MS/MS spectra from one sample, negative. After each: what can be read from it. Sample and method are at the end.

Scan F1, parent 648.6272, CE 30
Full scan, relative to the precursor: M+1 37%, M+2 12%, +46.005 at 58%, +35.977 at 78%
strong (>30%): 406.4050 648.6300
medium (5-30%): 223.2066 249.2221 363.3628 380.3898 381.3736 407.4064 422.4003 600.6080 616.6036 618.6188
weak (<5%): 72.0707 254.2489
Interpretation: Lipid Cer 42:1;O2 (C42H83NO3, [M-H]-); chains and positions are not fixed. RT = 1150 s.
Fragment ions: 223.2066: C15H27O- | 249.2221: C17H29O- | 254.2489: C16H32NO- | 363.3628: C25H47O- | 380.3898: C25H50NO- | 381.3736: C25H49O2- | 406.4050: C27H52NO- | 422.4003: C27H52NO2- | 600.6080: C41H78NO- (CH4O2 lost) | 616.6036: C41H78NO2- (CH4O lost) | 618.6188: C41H80NO2- (CH2O lost) | 648.6300: C42H82NO3- precursor

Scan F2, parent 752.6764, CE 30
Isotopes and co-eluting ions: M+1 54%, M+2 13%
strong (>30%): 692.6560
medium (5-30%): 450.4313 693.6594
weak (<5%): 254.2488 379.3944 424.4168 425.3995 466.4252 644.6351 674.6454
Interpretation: C46H90NO6-; most likely C44H87NO4 as [M+CH3COO]-. No structure assigned. RT = 1160 s.
Fragment ions: 379.3944: C26H51O- | 450.4313: C29H56NO2- | 644.6351: C43H82NO2- | 692.6560: C44H86NO4- (C2H4O2 lost)

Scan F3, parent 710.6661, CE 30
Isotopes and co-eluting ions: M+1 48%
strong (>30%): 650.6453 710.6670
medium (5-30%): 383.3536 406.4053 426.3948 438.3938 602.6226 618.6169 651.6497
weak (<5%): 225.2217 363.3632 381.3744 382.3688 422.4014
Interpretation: Ion formula C44H88NO5-; adduct and structure open. Likely class: Sphingolipids. RT = 1159 s.
Fragment ions: 363.3632: C25H47O- | 381.3744: C25H49O2- | 383.3536: C24H47O3- | 406.4053: C27H52NO- | 422.4014: C27H52NO2- | 426.3948: C26H52NO3- | 438.3938: C27H52NO3- | 602.6226: C41H80NO- | 650.6453: C42H84NO3- (C2H4O2 lost) | 710.6670: C44H88NO5- precursor

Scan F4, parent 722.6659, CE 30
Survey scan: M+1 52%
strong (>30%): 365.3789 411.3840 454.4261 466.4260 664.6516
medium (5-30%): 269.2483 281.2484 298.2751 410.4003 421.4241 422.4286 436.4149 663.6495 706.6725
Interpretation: Lipid Cer 45:1;O4 (C45H89NO5, [M-H]-); chains and positions are not fixed. RT = 1171 s.
Fragment ions: 269.2483: C17H33O2- | 281.2484: C18H33O2- | 298.2751: C18H36NO2- | 365.3789: C25H49O- | 410.4003: C26H52NO2- | 411.3840: C26H51O3- | 436.4149: C28H54NO2- | 454.4261: C28H56NO3- | 466.4260: C29H56NO3-

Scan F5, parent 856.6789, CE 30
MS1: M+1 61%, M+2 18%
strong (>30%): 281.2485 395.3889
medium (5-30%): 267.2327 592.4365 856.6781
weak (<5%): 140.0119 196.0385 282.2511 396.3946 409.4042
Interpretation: PE 18:1_26:0, C49H96NO8P, [M-H]-; phosphatidylethanolamine by its class-specific fragments. Chain lengths come from the fragments; sn-positions and double-bond positions are open. RT = 1182 s.
Fragment ions: 140.0119: C2H7NO4P- | 267.2327: C17H31O2- | 281.2485: C18H33O2- | 395.3889: C26H51O2- | 409.4042: C27H53O2- | 856.6781: C49H95NO8P- precursor

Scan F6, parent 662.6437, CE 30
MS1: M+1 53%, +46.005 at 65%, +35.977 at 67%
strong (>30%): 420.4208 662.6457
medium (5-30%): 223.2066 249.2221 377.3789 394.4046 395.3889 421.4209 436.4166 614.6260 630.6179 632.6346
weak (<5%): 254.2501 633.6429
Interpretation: C43H84NO3-; most likely C43H85NO3 as [M-H]-. No structure assigned. RT = 1173 s.
Fragment ions: 223.2066: C15H27O- | 249.2221: C17H29O- | 377.3789: C26H49O- | 394.4046: C26H52NO- | 395.3889: C26H51O2- | 420.4208: C28H54NO- | 436.4166: C28H54NO2- | 614.6260: C42H80NO- (CH4O2 lost) | 630.6179: C42H80NO2- (CH4O lost) | 632.6346: C42H82NO2- (CH2O lost) | 662.6457: C43H84NO3- precursor

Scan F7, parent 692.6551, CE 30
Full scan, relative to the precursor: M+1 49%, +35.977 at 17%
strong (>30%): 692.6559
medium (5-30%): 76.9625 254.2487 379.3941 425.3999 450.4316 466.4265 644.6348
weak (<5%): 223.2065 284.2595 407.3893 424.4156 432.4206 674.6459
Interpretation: Ion formula C44H86NO4-; adduct and structure open. RT = 1162 s.
Fragment ions: 223.2065: C15H27O- | 254.2487: C16H32NO- | 284.2595: C17H34NO2- | 379.3941: C26H51O- | 407.3893: C27H51O2- | 424.4156: C27H54NO2- | 425.3999: C27H53O3- | 432.4206: C29H54NO- | 450.4316: C29H56NO2- | 466.4265: C29H56NO3- | 644.6348: C43H82NO2- (CH4O2 lost) | 674.6459: C44H84NO3- (H2O lost) | 692.6559: C44H86NO4- precursor

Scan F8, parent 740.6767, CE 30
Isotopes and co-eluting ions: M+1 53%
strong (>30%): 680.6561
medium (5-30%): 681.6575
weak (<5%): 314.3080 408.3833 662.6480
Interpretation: C45H90NO6-; most likely C43H87NO4 as [M+CH3COO]-. No structure assigned. Likely class: Sphingolipids. RT = 1168 s.
Fragment ions: 680.6561: C43H86NO4- (C2H4O2 lost)

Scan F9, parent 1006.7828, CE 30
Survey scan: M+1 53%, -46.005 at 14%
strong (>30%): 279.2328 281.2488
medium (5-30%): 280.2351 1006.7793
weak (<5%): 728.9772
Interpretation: Ion formula C59H109NO9P-; adduct and structure open. RT = 1164 s.
Fragment ions: 279.2328: C18H31O2- | 281.2488: C18H33O2- | 1006.7793: C59H109NO9P- precursor

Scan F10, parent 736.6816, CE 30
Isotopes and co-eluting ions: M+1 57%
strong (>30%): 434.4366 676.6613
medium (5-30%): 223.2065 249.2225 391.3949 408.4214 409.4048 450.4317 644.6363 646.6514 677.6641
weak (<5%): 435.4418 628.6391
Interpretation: C46H90NO5-; most likely C44H87NO3 as [M+CH3COO]-. No structure assigned. RT = 1183 s.
Fragment ions: 223.2065: C15H27O- | 249.2225: C17H29O- | 391.3949: C27H51O- | 408.4214: C27H54NO- | 409.4048: C27H53O2- | 434.4366: C29H56NO- | 450.4317: C29H56NO2- | 628.6391: C43H82NO- | 644.6363: C43H82NO2- (C3H8O3 lost) | 646.6514: C43H84NO2- (C3H6O3 lost) | 676.6613: C44H86NO3- (C2H4O2 lost)

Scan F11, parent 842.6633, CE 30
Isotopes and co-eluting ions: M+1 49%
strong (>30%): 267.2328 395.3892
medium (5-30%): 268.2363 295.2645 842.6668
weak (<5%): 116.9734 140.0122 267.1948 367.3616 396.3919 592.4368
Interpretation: [M-H]- of PE 17:1_26:0, C48H94NO8P (rule-based lipid annotation). RT = 1171 s.
Fragment ions: 267.2328: C17H31O2- | 295.2645: C19H35O2- | 395.3892: C26H51O2- | 842.6668: C48H93NO8P- precursor

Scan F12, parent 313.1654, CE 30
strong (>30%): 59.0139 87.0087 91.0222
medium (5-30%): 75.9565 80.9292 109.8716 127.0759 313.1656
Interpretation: Ion formula C16H25O6-; adduct and structure open. Another ion of the same compound would help confirm this. RT = 1170 s.
Fragment ions: 59.0139: C2H3O2- | 87.0087: C3H3O3- | 127.0759: C7H11O2- | 313.1656: C16H25O6- precursor

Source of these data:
Source: Caenorhabditis elegans
MS platform: Thermo Orbitrap ID-X Tribrid
Sample metadata: method: negative mode lipidomics, C18; material: whole worms (day 1 adults); genotype: wild type; medium: NGM plates with OP50, 51 mM NaCl; time: day 1 adult; chromatography: Reversed phase; Thermo Accucore Vanquish C18+ UHPLC (100 x 2.1mm, 1.5um)
Data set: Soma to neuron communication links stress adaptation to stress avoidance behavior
